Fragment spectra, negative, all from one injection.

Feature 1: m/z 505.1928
peakList = [(167.1078,100,"C10H15O2-"),(71.0138,11,"C3H3O2-"),(337.0773,11,"C12H17O11- (loss of C10H16O2)"),(113.0246,10,"C5H5O3-"),(99.0088,9,"C4H3O3-"),(85.0295,8,"C4H5O2-"),(75.0087,7,"C2H3O3-"),(59.0138,7,"C2H3O2-"),(277.0564,7,"C10H13O9-"),(157.0142,5,"C6H5O5-"),(505.1928,5,"C22H33O13- precursor"),(217.0354,4,"C8H9O7-"),(168.1111,4),(89.0245,3)]
Assignment: Composition C22H33O13-; not identified further. (p = 1.00). Collision energy 27.5.

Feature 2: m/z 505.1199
peakList = [(505.1201,100,"C20H25O15- precursor"),(135.0089,54),(167.0349,54,"C8H7O4-"),(71.0138,44,"C3H3O2-"),(152.0114,40,"C7H4O4-•"),(59.0138,32,"C2H3O2-"),(113.0245,30,"C5H5O3-"),(75.0087,28,"C2H3O3-"),(85.0295,26,"C4H5O2-"),(99.0088,22,"C4H3O3-"),(101.0244,20,"C4H5O3-"),(108.0218,19,"C6H4O2-•"),(125.0246,18,"C6H5O3-"),(163.0614,16,"C6H11O5-")]
Assignment: Likely formula C20H26O15 ([M-H]-, ion C20H25O15-). (p = 0.98). Collision energy 27.5.

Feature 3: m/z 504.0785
peakList = [(169.0142,100,"C7H5O5-"),(125.0245,61,"C6H5O3-"),(441.0823,35),(289.0719,33,"C15H13O6-"),(61.9883,11),(109.0296,8,"C6H5O2-"),(245.0820,7,"C14H13O4-"),(137.0242,7,"C7H5O3-"),(123.0454,5,"C7H7O2-"),(271.0613,5,"C15H11O5-"),(203.0712,5,"C12H11O3-"),(151.0401,5,"C8H7O3-"),(193.0141,5,"C9H5O5-"),(59.0138,3)]
Assignment: Composition C22H18NO13-; not identified further. (p = 0.93). Collision energy 27.5.

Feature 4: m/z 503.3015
peakList = [(503.3012,100,"C29H43O7- precursor"),(401.2692,55,"C25H37O4- (loss of C4H6O3)"),(109.0659,53,"C7H9O-"),(459.3114,23,"C28H43O5- (loss of CO2)"),(329.2481,22,"C22H33O2- (loss of C7H10O5)"),(445.2594,21,"C26H37O6- (loss of C3H6O)"),(357.2798,19,"C24H37O2- (loss of C5H6O5)"),(383.2585,12,"C25H35O3- (loss of C4H8O4)"),(402.2733,7),(69.0346,6,"C4H5O-"),(327.2321,3),(460.3147,3),(107.0503,2,"C7H7O-"),(330.2521,2)]
Assignment: Likely formula C29H44O7 ([M-H]-, ion C29H43O7-). (p = 0.96). Collision energy 27.5.

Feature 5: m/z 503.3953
peakList = [(59.0138,100,"C2H3O2-"),(232.8075,2),(434.4910,2),(471.4038,2),(86.1210,2)]
Assignment: Composition C28H55O7-; not identified further. (p = 0.94). Collision energy 27.5.

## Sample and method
Study organism: Saraca dives
MS platform: Q Exactive
Project: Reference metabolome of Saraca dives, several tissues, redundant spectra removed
